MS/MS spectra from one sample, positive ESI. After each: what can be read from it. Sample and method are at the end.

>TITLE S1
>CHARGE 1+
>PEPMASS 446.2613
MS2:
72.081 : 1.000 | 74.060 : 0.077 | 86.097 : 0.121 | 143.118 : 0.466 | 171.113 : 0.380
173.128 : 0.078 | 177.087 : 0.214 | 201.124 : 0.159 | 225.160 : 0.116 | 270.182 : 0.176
Likely formula C19H35N5O7 ([M+H]+, ion C19H36N5O7+). Confidence 0.99. Elutes at 1.9 min.
Assigned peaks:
  72.081 C4H10N+
  74.060 C3H8NO+
  86.097 C5H12N+
  143.118 C7H15N2O+
  171.113 C8H15N2O2+
  173.128 C8H17N2O2+
  177.087 C6H13N2O4+
  201.124 C9H17N2O3+
  225.160 C12H21N2O2+
  270.182 C13H24N3O3+
Candidates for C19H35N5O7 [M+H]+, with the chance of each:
  CC(N)C(=O)NC(C(=O)NC(C(=O)NC(C(=O)NCC(=O)O)C(C)O)C(C)C)C(C)C, p=0.18
  CC(C)CC(NC(=O)CN)C(=O)NC(C(=O)NC(C(=O)NCC(=O)O)C(C)O)C(C)C (in silico), p=0.06
  other, p=0.76

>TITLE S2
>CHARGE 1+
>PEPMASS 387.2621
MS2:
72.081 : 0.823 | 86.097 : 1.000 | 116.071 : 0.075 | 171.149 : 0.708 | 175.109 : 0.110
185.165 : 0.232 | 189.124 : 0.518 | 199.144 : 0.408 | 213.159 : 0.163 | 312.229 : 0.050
Likely formula C18H34N4O5 ([M+H]+, ion C18H35N4O5+). Likely class: Polypeptides. Confidence 0.99. Elutes at 2.3 min.
Assigned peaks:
  72.081 C4H10N+
  86.097 C5H12N+
  116.071 C5H10NO2+
  171.149 C9H19N2O+
  175.109 C7H15N2O3+
  185.165 C10H21N2O+
  189.124 C8H17N2O3+
  199.144 C10H19N2O2+
  213.159 C11H21N2O2+
  312.229 C16H30N3O3+ (C2H5NO2 lost)

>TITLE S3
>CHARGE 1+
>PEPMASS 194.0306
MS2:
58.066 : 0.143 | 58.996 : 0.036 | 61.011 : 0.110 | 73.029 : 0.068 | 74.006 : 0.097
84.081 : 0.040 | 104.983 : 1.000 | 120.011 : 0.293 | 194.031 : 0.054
The ion is C6H12NO2S2+. Confidence 1.00. Elutes at 1.6 min.
Assigned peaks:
  58.066 C3H8N+
  61.011 C2H5S+
  73.029 C3H5O2+
  74.006 C2H4NS+
  104.983 C3H5S2+ (C3H7NO2 lost)
  120.011 C3H6NO2S+ (C3H6S lost)
  194.031 precursor

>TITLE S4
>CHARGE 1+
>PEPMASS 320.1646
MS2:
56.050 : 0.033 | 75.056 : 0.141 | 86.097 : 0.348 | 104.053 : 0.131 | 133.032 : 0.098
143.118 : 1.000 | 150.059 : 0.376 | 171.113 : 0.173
Likely formula C13H25N3O4S ([M+H]+, ion C13H26N3O4S+). Confidence 0.97. Elutes at 2.1 min.
Assigned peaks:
  75.056 C2H7N2O+
  86.097 C5H12N+
  104.053 C4H10NS+
  133.032 C5H9O2S+
  143.118 C7H15N2O+
  150.059 C5H12NO2S+
  171.113 C8H15N2O2+
Candidates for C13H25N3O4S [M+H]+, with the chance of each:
  Gly-Ile-Met, CCC(C)C(NC(=O)CN)C(=O)NC(CCSC)C(=O)O, p=0.18
  other, p=0.82

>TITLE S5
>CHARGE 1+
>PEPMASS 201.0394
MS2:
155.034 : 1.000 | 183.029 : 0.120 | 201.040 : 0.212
Likely formula C8H8O6 ([M+H]+, ion C8H9O6+). Confidence 0.96. Elutes at 2.0 min.
Assigned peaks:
  155.034 C7H7O4+ (CH2O2 lost)
  183.029 C8H7O5+ (H2O lost)
  201.040 precursor

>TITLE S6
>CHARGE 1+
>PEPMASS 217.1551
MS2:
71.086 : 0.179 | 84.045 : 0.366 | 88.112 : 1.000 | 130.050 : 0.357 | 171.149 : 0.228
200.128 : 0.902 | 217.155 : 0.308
Likely formula C10H20N2O3 ([M+H]+, ion C10H21N2O3+). Likely class: Carboxylic acids and derivatives. Confidence 1.00. Elutes at 2.1 min.
Assigned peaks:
  71.086 C5H11+
  84.045 C4H6NO+
  88.112 C5H14N+
  130.050 C5H8NO3+ (C5H13N lost)
  171.149 C9H19N2O+ (CH2O2 lost)
  200.128 C10H18NO3+ (NH3 lost)
  217.155 precursor
Candidates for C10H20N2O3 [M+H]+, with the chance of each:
  2-amino-5-oxo-5-(pentylamino)pentanoic acid, CCCCCNC(=O)CCC(N)C(=O)O, p=0.17
  CC(C)CCNC(=O)CCC(N)C(=O)O (in silico), p=0.08
  2-amino-5-(2-methylbutylamino)-5-oxopentanoic acid, CCC(C)CNC(=O)CCC(N)C(=O)O (in silico), p=0.05
  other, p=0.70

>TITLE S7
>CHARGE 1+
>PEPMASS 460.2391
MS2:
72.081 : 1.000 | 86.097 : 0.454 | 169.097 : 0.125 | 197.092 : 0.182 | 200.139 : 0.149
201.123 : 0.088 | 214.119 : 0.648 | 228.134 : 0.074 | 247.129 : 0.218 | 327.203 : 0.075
Likely formula C19H33N5O8 ([M+H]+, ion C19H34N5O8+). Confidence 0.94. Elutes at 1.7 min.
Assigned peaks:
  72.081 C4H10N+
  86.097 C5H12N+
  169.097 C8H13N2O2+
  197.092 C9H13N2O3+
  200.139 C9H18N3O2+
  201.123 C9H17N2O3+
  214.119 C9H16N3O3+
  228.134 C10H18N3O3+
  247.129 C10H19N2O5+
Candidates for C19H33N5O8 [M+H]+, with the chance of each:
  CC(C)CC(NC(=O)C(CC(=O)O)NC(=O)C(CC(N)=O)NC(=O)C(N)C(C)C)C(=O)O, p=0.30
  CCC(C)C(NC(=O)C(CC(=O)O)NC(=O)C(CC(N)=O)NC(=O)C(N)C(C)C)C(=O)O (in silico), p=0.07
  other, p=0.63

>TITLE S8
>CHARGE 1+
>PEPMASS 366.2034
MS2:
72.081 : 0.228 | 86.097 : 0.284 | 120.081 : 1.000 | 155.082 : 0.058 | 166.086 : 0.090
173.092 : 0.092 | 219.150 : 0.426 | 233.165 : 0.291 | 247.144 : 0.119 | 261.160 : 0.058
Likely formula C18H27N3O5 ([M+H]+, ion C18H28N3O5+). Confidence 1.00. Elutes at 1.9 min.
Assigned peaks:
  72.081 C4H10N+
  86.097 C5H12N+
  120.081 C8H10N+
  155.082 C7H11N2O2+
  166.086 C9H12NO2+
  173.092 C7H13N2O3+
  219.150 C13H19N2O+
  233.165 C14H21N2O+
  247.144 C14H19N2O2+
  261.160 C15H21N2O2+

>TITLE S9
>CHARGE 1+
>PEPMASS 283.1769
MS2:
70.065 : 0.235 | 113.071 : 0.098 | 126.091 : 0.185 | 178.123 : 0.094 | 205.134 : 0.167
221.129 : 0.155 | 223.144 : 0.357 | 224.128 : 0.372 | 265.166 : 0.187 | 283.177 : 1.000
Likely formula C13H22N4O3 ([M+H]+, ion C13H23N4O3+). Likely class: Carboxylic acids and derivatives. Confidence 0.82. Elutes at 2.1 min.
Assigned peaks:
  70.065 C4H8N+
  113.071 C5H9N2O+
  126.091 C7H12NO+
  178.123 C11H16NO+
  205.134 C12H17N2O+ (CH6N2O2 lost)
  221.129 C12H17N2O2+ (CH6N2O lost)
  223.144 C12H19N2O2+ (CH4N2O lost)
  224.128 C12H18NO3+ (CH5N3 lost)
  265.166 C13H21N4O2+ (H2O lost)
  283.177 precursor

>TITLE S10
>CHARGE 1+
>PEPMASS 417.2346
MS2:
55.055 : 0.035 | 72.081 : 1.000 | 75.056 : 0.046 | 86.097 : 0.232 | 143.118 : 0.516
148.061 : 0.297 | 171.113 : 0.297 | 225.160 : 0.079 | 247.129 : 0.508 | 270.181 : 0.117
Likely formula C18H32N4O7 ([M+H]+, ion C18H33N4O7+). Confidence 1.00. Elutes at 1.7 min.
Assigned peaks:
  72.081 C4H10N+
  75.056 C2H7N2O+
  86.097 C5H12N+
  143.118 C7H15N2O+
  148.061 C5H10NO4+
  171.113 C8H15N2O2+
  225.160 C12H21N2O2+
  247.129 C10H19N2O5+
  270.181 C13H24N3O3+
Candidates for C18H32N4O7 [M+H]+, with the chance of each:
  CC(C)CC(NC(=O)CN)C(=O)NC(C(=O)NC(CCC(=O)O)C(=O)O)C(C)C (in silico), p=0.10
  CCC(C)C(NC(=O)CN)C(=O)NC(C(=O)NC(CCC(=O)O)C(=O)O)C(C)C (in silico), p=0.03
  other, p=0.87

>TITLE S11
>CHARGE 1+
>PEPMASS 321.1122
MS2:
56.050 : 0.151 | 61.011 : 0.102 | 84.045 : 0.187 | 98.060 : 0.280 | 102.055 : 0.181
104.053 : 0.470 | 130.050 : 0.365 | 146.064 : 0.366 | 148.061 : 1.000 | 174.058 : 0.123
Likely formula C12H20N2O6S ([M+H]+, ion C12H21N2O6S+). Likely class: Carboxylic acids and derivatives. Confidence 0.99. Elutes at 2.2 min.
Assigned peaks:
  56.050 C3H6N+
  61.011 C2H5S+
  84.045 C4H6NO+
  98.060 C5H8NO+
  102.055 C4H8NO2+
  104.053 C4H10NS+
  130.050 C5H8NO3+
  146.064 C6H12NOS+
  148.061 C5H10NO4+
  174.058 C7H12NO2S+
Candidates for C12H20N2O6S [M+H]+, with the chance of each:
  CSCCC(NC(C)=O)C(=O)NC(CCC(=O)O)C(=O)O (in silico), p=0.23
  other, p=0.77

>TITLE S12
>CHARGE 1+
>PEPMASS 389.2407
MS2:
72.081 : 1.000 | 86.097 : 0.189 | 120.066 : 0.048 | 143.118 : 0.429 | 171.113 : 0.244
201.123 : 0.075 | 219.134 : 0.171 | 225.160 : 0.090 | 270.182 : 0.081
Likely formula C17H32N4O6 ([M+H]+, ion C17H33N4O6+). Likely class: Polypeptides. Confidence 1.00. Elutes at 1.8 min.
Assigned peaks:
  72.081 C4H10N+
  86.097 C5H12N+
  120.066 C4H10NO3+
  143.118 C7H15N2O+
  171.113 C8H15N2O2+
  201.123 C9H17N2O3+
  219.134 C9H19N2O4+
  225.160 C12H21N2O2+
  270.182 C13H24N3O3+
Candidates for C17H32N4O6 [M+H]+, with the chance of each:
  CCC(C)C(NC(=O)CN)C(=O)NC(C(=O)NC(C(=O)O)C(C)O)C(C)C (in silico), p=0.13
  other, p=0.87

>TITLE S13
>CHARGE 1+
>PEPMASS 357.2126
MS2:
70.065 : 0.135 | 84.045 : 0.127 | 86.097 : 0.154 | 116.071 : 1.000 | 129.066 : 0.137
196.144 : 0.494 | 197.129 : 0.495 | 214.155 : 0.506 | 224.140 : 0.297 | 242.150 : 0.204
Likely formula C16H28N4O5 ([M+H]+, ion C16H29N4O5+). Likely class: Carboxylic acids and derivatives. Confidence 1.00. Elutes at 1.6 min.
Assigned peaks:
  70.065 C4H8N+
  84.045 C4H6NO+
  86.097 C5H12N+
  116.071 C5H10NO2+
  129.066 C5H9N2O2+
  196.144 C10H18N3O+
  197.129 C10H17N2O2+
  214.155 C10H20N3O2+
  224.140 C11H18N3O2+
  242.150 C11H20N3O3+
Candidates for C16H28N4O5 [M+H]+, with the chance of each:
  Gln-Leu-Pro, CC(C)CC(NC(=O)C(N)CCC(N)=O)C(=O)N1CCCC1C(=O)O, p=0.46
  Gln-Ile-Pro, CCC(C)C(NC(=O)C(N)CCC(N)=O)C(=O)N1CCCC1C(=O)O, p=0.12
  other, p=0.42

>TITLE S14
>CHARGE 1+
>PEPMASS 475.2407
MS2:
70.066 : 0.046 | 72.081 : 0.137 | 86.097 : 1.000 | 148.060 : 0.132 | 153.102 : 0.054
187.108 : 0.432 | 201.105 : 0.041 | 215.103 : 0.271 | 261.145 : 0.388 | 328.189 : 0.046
Likely formula C20H34N4O9 ([M+H]+, ion C20H35N4O9+). Likely class: Polypeptides. Confidence 0.94. Elutes at 1.9 min.
Assigned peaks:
  70.066 C4H8N+
  72.081 C4H10N+
  86.097 C5H12N+
  148.060 C5H10NO4+
  153.102 C8H13N2O+
  187.108 C8H15N2O3+
  215.103 C9H15N2O4+
  261.145 C11H21N2O5+

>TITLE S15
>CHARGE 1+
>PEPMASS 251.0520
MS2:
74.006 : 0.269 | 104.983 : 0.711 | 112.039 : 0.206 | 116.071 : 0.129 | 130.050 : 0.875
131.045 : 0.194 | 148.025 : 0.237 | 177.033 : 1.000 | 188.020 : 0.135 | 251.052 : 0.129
Likely formula C8H14N2O3S2 ([M+H]+, ion C8H15N2O3S2+). Confidence 0.88. Elutes at 1.7 min.
Assigned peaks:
  74.006 C2H4NS+
  104.983 C3H5S2+
  112.039 C5H6NO2+
  116.071 C5H10NO2+
  130.050 C5H8NO3+
  131.045 C4H7N2O3+
  148.025 C5H10NS2+
  177.033 C5H9N2O3S+ (C3H6S lost)
  188.020 C7H10NOS2+ (CH5NO2 lost)
  251.052 precursor
Candidates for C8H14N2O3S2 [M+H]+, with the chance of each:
  C=CCSSCC(N)C(=O)NCC(=O)O (in silico), p=0.22
  other, p=0.78

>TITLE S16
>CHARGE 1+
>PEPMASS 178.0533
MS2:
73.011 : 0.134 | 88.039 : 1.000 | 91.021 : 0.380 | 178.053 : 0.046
Likely formula C6H11NO3S ([M+H]+, ion C6H12NO3S+). Likely class: Carboxylic acids and derivatives. Confidence 0.97. Elutes at 2.1 min.
Assigned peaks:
  73.011 C3H5S+
  88.039 C3H6NO2+ (C3H6OS lost)
  91.021 C3H7OS+ (C3H5NO2 lost)
  178.053 precursor
Candidates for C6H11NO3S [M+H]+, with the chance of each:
  S-(1-Propenyl)-cysteine sulfoxide, CC=C[S+]([O-])CC(N)C(=O)O, p=0.32
  5-methyl-1-oxo-1,4-thiazinane-2-carboxylic acid, CC1C[S+]([O-])C(C(=O)O)CN1, p=0.11
  5-methyl-1-oxido-1,4-thiazinan-1-ium-3-carboxylic acid, CC1C[S+]([O-])CC(C(=O)O)N1, p=0.06
  other, p=0.51

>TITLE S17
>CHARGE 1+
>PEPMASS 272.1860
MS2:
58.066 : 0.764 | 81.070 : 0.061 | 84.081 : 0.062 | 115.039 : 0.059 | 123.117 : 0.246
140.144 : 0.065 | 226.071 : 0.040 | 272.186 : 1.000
Likely formula C14H25NO4 ([M+H]+, ion C14H26NO4+). Likely class: Fatty Acyls. Confidence 0.98. Elutes at 2.3 min.
Assigned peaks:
  58.066 C3H8N+
  81.070 C6H9+
  84.081 C5H10N+
  115.039 C5H7O3+
  123.117 C9H15+
  140.144 C9H18N+
  272.186 precursor
Candidates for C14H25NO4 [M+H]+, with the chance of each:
  COC(=O)CCC(=O)OC1CC(C)(C)NC(C)(C)C1, p=0.25
  CC1(C)CC(OC(=O)CCCC(=O)O)CC(C)(C)N1, p=0.23
  CC(CC(=O)OC1CC(C)(C)NC(C)(C)C1)C(=O)O, p=0.04
  other, p=0.48

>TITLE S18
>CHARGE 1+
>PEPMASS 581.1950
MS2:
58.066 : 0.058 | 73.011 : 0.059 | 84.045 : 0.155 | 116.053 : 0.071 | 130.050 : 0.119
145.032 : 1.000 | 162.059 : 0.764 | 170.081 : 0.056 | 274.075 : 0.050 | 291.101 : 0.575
The ion is C22H37N4O10S2+. Likely class: Carboxylic acids and derivatives. Confidence 0.95. Elutes at 1.8 min.
Assigned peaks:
  58.066 C3H8N+
  73.011 C3H5S+
  84.045 C4H6NO+
  116.053 C5H10NS+
  130.050 C5H8NO3+
  145.032 C6H9O2S+
  162.059 C6H12NO2S+
  170.081 C8H12NO3+
  274.075 C11H16NO5S+

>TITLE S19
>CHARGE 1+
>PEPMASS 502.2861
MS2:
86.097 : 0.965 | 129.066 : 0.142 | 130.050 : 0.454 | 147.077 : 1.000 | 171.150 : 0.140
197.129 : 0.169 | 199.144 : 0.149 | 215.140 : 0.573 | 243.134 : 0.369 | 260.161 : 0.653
The ion is C22H40N5O8+. Confidence 0.99. Elutes at 2.4 min.
Assigned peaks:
  86.097 C5H12N+
  129.066 C5H9N2O2+
  130.050 C5H8NO3+
  147.077 C5H11N2O3+
  171.150 C9H19N2O+
  197.129 C10H17N2O2+
  199.144 C10H19N2O2+
  215.140 C10H19N2O3+
  243.134 C11H19N2O4+
  260.161 C11H22N3O4+

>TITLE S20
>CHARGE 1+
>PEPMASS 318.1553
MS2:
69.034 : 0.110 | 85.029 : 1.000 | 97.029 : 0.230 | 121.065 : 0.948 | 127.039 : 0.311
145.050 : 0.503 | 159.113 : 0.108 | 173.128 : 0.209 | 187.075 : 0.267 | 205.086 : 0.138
The ion is C14H24NO7+. Likely class: Organooxygen compounds. Confidence 1.00. Elutes at 2.2 min.
Assigned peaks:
  69.034 C4H5O+
  85.029 C4H5O2+
  97.029 C5H5O2+
  121.065 C8H9O+
  127.039 C6H7O3+
  145.050 C6H9O4+
  187.075 C12H11O2+
  205.086 C12H13O3+

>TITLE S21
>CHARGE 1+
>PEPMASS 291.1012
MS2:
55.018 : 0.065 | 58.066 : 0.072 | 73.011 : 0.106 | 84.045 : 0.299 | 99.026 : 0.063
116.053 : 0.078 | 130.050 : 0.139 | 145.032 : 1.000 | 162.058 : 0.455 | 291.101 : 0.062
The ion is C11H19N2O5S+. Likely class: Carboxylic acids and derivatives. Confidence 1.00. Elutes at 1.9 min.
Assigned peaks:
  55.018 C3H3O+
  58.066 C3H8N+
  73.011 C3H5S+
  84.045 C4H6NO+
  99.026 C5H7S+
  116.053 C5H10NS+
  130.050 C5H8NO3+
  145.032 C6H9O2S+
  162.058 C6H12NO2S+
  291.101 precursor

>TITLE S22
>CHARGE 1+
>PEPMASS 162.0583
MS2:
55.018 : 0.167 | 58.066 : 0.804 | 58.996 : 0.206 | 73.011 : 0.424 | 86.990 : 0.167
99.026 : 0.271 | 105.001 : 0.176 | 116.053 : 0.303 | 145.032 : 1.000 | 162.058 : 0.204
The ion is C6H12NO2S+. Likely class: Carboxylic acids and derivatives. Confidence 1.00. Possibly an in-source product of S18. Elutes at 1.8 min.
Assigned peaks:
  55.018 C3H3O+
  58.066 C3H8N+
  58.996 C2H3S+
  73.011 C3H5S+ (C3H7NO2 lost)
  86.990 C3H3OS+ (C3H9NO lost)
  99.026 C5H7S+ (CH5NO2 lost)
  105.001 C3H5O2S+ (C3H7N lost)
  116.053 C5H10NS+ (CH2O2 lost)
  145.032 C6H9O2S+ (NH3 lost)
  162.058 precursor

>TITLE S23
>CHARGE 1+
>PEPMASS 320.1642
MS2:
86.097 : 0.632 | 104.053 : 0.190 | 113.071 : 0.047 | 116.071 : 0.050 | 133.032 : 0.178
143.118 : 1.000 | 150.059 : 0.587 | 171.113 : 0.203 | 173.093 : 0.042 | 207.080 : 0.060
Likely formula C13H25N3O4S ([M+H]+, ion C13H26N3O4S+). Confidence 0.97. Elutes at 2.4 min.
Assigned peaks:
  86.097 C5H12N+
  104.053 C4H10NS+
  113.071 C5H9N2O+
  116.071 C5H10NO2+
  133.032 C5H9O2S+
  143.118 C7H15N2O+
  150.059 C5H12NO2S+
  171.113 C8H15N2O2+
  173.093 C7H13N2O3+
  207.080 C7H15N2O3S+
Candidates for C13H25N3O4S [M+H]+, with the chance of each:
  Gly-Ile-Met, CCC(C)C(NC(=O)CN)C(=O)NC(CCSC)C(=O)O, p=0.17
  other, p=0.83

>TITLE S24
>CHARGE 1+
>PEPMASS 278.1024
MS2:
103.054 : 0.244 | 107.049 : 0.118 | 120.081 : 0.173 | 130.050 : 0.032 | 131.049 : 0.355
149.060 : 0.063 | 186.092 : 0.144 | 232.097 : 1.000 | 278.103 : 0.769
Likely formula C14H15NO5 ([M+H]+, ion C14H16NO5+). Likely class: Carboxylic acids and derivatives. Confidence 0.86. Elutes at 2.5 min.
Assigned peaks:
  103.054 C8H7+
  107.049 C7H7O+
  120.081 C8H10N+
  131.049 C9H7O+
  149.060 C9H9O2+
  186.092 C12H12NO+ (C2H4O4 lost)
  232.097 C13H14NO3+ (CH2O2 lost)
  278.103 precursor
Candidates, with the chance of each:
  O=C(O)C1CCC(=O)N1C(Cc1ccccc1)C(=O)O as [M+H]+ (in silico), p=0.17
  2-[[(1R)-1-carboxy-2-phenylethyl]amino]pentanedioic acid, O=C(O)CCC(NC(Cc1ccccc1)C(=O)O)C(=O)O as [M+H-H2O]+, p=0.07
  O=C(O)C1CC(=O)N(C(Cc2ccccc2)C(=O)O)C1 as [M+H]+, p=0.05
  CC(=CC(=O)O)C(=O)NC(Cc1ccccc1)C(=O)O as [M+H]+, p=0.04
  other, p=0.67

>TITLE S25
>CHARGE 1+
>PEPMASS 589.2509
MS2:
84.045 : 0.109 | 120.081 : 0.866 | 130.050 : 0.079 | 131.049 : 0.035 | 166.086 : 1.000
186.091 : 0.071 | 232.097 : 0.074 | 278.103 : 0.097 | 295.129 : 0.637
The ion is C28H37N4O10+. Confidence 1.00. Elutes at 2.5 min.
Assigned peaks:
  84.045 C4H6NO+
  120.081 C8H10N+
  130.050 C5H8NO3+
  166.086 C9H12NO2+
  186.091 C12H12NO+
  232.097 C13H14NO3+
  278.103 C14H16NO5+
  295.129 C14H19N2O5+

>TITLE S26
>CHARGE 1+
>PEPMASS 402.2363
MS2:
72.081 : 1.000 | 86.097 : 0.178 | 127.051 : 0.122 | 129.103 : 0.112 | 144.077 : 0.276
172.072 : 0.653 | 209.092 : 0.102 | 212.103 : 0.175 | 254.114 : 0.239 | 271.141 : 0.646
Likely formula C17H31N5O6 ([M+H]+, ion C17H32N5O6+). Confidence 0.91. Elutes at 2.2 min.
Assigned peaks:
  72.081 C4H10N+
  86.097 C5H12N+
  127.051 C5H7N2O2+
  129.103 C6H13N2O+
  144.077 C5H10N3O2+
  172.072 C6H10N3O3+
  209.092 C10H13N2O3+
  212.103 C9H14N3O3+
  254.114 C11H16N3O4+
  271.141 C11H19N4O4+
Candidates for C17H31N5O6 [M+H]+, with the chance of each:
  CC(C)CC(NC(=O)C(NC(=O)C(CC(N)=O)NC(=O)CN)C(C)C)C(=O)O (in silico), p=0.09
  CCC(C)C(NC(=O)C(NC(=O)C(CC(N)=O)NC(=O)CN)C(C)C)C(=O)O (in silico), p=0.03
  other, p=0.88

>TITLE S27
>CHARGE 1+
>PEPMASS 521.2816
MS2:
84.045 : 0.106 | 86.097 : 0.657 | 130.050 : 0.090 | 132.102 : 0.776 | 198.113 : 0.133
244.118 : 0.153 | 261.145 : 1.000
The ion is C22H41N4O10+. Likely class: Carboxylic acids and derivatives. Confidence 0.99. Elutes at 1.6 min.
Assigned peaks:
  84.045 C4H6NO+
  86.097 C5H12N+
  130.050 C5H8NO3+
  132.102 C6H14NO2+
  198.113 C10H16NO3+
  244.118 C11H18NO5+
  261.145 C11H21N2O5+

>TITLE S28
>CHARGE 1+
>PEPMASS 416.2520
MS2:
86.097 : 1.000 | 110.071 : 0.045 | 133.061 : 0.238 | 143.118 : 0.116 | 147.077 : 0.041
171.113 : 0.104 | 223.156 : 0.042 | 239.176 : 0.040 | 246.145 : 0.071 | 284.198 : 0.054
Likely formula C18H33N5O6 ([M+H]+, ion C18H34N5O6+). Confidence 0.95. Elutes at 2.3 min.
Assigned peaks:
  86.097 C5H12N+
  110.071 C5H8N3+
  133.061 C4H9N2O3+
  143.118 C7H15N2O+
  147.077 C5H11N2O3+
  171.113 C8H15N2O2+
  223.156 C11H19N4O+
  246.145 C10H20N3O4+
  284.198 C14H26N3O3+

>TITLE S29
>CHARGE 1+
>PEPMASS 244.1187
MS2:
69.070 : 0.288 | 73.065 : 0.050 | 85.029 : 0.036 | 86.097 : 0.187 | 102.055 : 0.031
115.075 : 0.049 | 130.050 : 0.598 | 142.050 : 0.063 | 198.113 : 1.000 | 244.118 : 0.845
The ion is C11H18NO5+. Likely class: Carboxylic acids and derivatives. Confidence 0.99. May be an in-source fragment of S27. Elutes at 1.6 min.
Assigned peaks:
  69.070 C5H9+
  73.065 C4H9O+
  86.097 C5H12N+
  115.075 C6H11O2+
  130.050 C5H8NO3+
  142.050 C6H8NO3+
  198.113 C10H16NO3+ (CH2O2 lost)
  244.118 precursor

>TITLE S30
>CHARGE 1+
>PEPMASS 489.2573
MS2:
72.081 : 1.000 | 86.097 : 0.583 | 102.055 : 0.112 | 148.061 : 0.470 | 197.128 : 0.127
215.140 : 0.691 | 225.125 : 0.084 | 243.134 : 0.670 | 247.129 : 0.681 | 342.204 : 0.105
Likely formula C21H36N4O9 ([M+H]+, ion C21H37N4O9+). Likely class: Polypeptides. Confidence 0.99. Elutes at 1.9 min.
Assigned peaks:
  72.081 C4H10N+
  86.097 C5H12N+
  102.055 C4H8NO2+
  148.061 C5H10NO4+
  197.128 C10H17N2O2+
  215.140 C10H19N2O3+
  243.134 C11H19N2O4+
  247.129 C10H19N2O5+
Candidates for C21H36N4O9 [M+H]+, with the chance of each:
  CC(C)CC(NC(=O)C(N)CCC(=O)O)C(=O)NC(C(=O)NC(CCC(=O)O)C(=O)O)C(C)C (in silico), p=0.06
  CCC(C)C(NC(=O)C(N)CCC(=O)O)C(=O)NC(C(=O)NC(CCC(=O)O)C(=O)O)C(C)C (in silico), p=0.04
  other, p=0.90

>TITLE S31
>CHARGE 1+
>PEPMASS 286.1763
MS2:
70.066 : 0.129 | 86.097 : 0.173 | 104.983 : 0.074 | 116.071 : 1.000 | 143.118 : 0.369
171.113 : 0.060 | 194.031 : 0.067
Likely formula C13H23N3O4 ([M+H]+, ion C13H24N3O4+). Likely class: Carboxylic acids and derivatives. Confidence 0.96. Elutes at 1.8 min.
Assigned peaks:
  70.066 C4H8N+
  86.097 C5H12N+
  116.071 C5H10NO2+
  143.118 C7H15N2O+
  171.113 C8H15N2O2+
Candidates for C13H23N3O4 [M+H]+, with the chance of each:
  Gly-Leu-Pro, CC(C)CC(NC(=O)CN)C(=O)N1CCCC1C(=O)O, p=0.14
  Ala-Val-Pro, CC(N)C(=O)NC(C(=O)N1CCCC1C(=O)O)C(C)C, p=0.09
  Gly-Ile-Pro, CCC(C)C(NC(=O)CN)C(=O)N1CCCC1C(=O)O, p=0.06
  CC(C)CC(N)C(=O)NCC(=O)N1CCCC1C(=O)O, p=0.06
  Val-Ala-Pro, CC(NC(=O)C(N)C(C)C)C(=O)N1CCCC1C(=O)O, p=0.03
  other, p=0.62

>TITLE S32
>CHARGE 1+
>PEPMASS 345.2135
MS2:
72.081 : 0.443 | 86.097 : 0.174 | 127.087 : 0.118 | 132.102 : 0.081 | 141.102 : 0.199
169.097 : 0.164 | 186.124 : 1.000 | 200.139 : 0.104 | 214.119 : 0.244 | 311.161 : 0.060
Likely formula C15H28N4O5 ([M+H]+, ion C15H29N4O5+). Confidence 0.99. Elutes at 2.0 min.
Assigned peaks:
  72.081 C4H10N+
  86.097 C5H12N+
  127.087 C6H11N2O+
  132.102 C6H14NO2+
  141.102 C7H13N2O+
  169.097 C8H13N2O2+
  186.124 C8H16N3O2+
  200.139 C9H18N3O2+
  214.119 C9H16N3O3+
Candidates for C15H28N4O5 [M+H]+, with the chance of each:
  Asn-Val-Ile, CCC(C)C(NC(=O)C(NC(=O)C(N)CC(N)=O)C(C)C)C(=O)O, p=0.11
  Asn-Val-Leu, CC(C)CC(NC(=O)C(NC(=O)C(N)CC(N)=O)C(C)C)C(=O)O, p=0.05
  other, p=0.84

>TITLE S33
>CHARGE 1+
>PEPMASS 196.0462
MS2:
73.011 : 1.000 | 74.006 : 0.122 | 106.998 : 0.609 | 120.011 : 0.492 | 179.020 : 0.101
Likely formula C6H13NO2S2 ([M+H]+, ion C6H14NO2S2+). Likely class: Carboxylic acids and derivatives. Confidence 0.98. Elutes at 1.8 min.
Assigned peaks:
  73.011 C3H5S+
  74.006 C2H4NS+
  106.998 C3H7S2+ (C3H7NO2 lost)
  120.011 C3H6NO2S+ (C3H8S lost)
  179.020 C6H11O2S2+ (NH3 lost)
Candidates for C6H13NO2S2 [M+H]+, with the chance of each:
  CCCSSCC(N)C(=O)O, p=0.46
  2-amino-3-(propan-2-yldisulfanyl)propanoic acid, CC(C)SSCC(N)C(=O)O, p=0.06
  other, p=0.48

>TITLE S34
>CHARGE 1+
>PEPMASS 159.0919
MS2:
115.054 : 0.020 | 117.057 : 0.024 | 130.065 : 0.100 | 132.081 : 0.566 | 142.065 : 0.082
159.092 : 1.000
Likely formula C10H10N2 ([M+H]+, ion C10H11N2+). Confidence 0.81. Elutes at 1.6 min.
Assigned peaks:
  130.065 C9H8N+ (CH3N lost)
  132.081 C9H10N+ (HCN lost)
  142.065 C10H8N+ (NH3 lost)
  159.092 precursor
Candidates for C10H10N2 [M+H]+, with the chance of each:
  1,2,3,4-tetrahydropyrrolo[2,3-b]indole, c1ccc2c3c([nH]c2c1)NCC3, p=0.15
  other, p=0.85

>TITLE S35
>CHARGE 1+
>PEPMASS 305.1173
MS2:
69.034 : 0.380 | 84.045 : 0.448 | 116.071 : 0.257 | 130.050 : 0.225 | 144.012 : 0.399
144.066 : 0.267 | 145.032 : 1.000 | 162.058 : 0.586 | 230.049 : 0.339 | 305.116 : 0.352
Likely formula C12H20N2O5S ([M+H]+, ion C12H21N2O5S+). Likely class: Carboxylic acids and derivatives. Confidence 0.95. Elutes at 2.3 min.
Assigned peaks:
  69.034 C4H5O+
  84.045 C4H6NO+
  116.071 C5H10NO2+
  130.050 C5H8NO3+
  144.012 C5H6NO2S+
  144.066 C6H10NO3+
  145.032 C6H9O2S+
  162.058 C6H12NO2S+
  230.049 C9H12NO4S+ (C3H9NO lost)
  305.116 precursor

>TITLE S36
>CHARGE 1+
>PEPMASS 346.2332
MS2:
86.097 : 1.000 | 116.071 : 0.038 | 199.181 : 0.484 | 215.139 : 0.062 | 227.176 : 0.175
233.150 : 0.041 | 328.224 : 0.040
Likely formula C16H31N3O5 ([M+H]+, ion C16H32N3O5+). Likely class: Polypeptides. Confidence 1.00. Elutes at 1.6 min.
Assigned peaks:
  86.097 C5H12N+
  199.181 C11H23N2O+
  215.139 C10H19N2O3+
  227.176 C12H23N2O2+
  233.150 C10H21N2O4+

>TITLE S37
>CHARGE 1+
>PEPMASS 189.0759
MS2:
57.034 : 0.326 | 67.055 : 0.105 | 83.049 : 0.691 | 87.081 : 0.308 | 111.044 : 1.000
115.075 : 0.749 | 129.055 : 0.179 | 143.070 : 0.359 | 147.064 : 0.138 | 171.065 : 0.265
Likely formula C8H12O5 ([M+H]+, ion C8H13O5+). Confidence 0.79. Elutes at 2.1 min.
Assigned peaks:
  57.034 C3H5O+
  67.055 C5H7+
  83.049 C5H7O+
  87.081 C5H11O+
  111.044 C6H7O2+ (C2H6O3 lost)
  115.075 C6H11O2+ (C2H2O3 lost)
  129.055 C6H9O3+ (C2H4O2 lost)
  143.070 C7H11O3+ (CH2O2 lost)
  171.065 C8H11O4+ (H2O lost)

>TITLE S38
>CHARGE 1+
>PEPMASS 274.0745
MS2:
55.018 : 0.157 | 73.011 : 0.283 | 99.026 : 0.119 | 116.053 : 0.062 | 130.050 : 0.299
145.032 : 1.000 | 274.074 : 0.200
The ion is C11H16NO5S+. Confidence 0.99. Elutes at 1.9 min.
Assigned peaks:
  55.018 C3H3O+
  73.011 C3H5S+
  99.026 C5H7S+
  116.053 C5H10NS+
  130.050 C5H8NO3+
  145.032 C6H9O2S+
  274.074 precursor
Candidates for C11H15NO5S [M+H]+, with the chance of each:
  C=CCSCC(NC(=O)C1CCC(=O)O1)C(=O)O (in silico), p=0.13
  C=CCSCC(NC(=O)CCC(=O)C=O)C(=O)O (in silico), p=0.03
  other, p=0.84

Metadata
Mass spectrometer: Q Exactive
Extract: methanol-water 1:1
Method: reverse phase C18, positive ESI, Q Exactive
Material: Onions
Data set: Burger ingredients common human diet
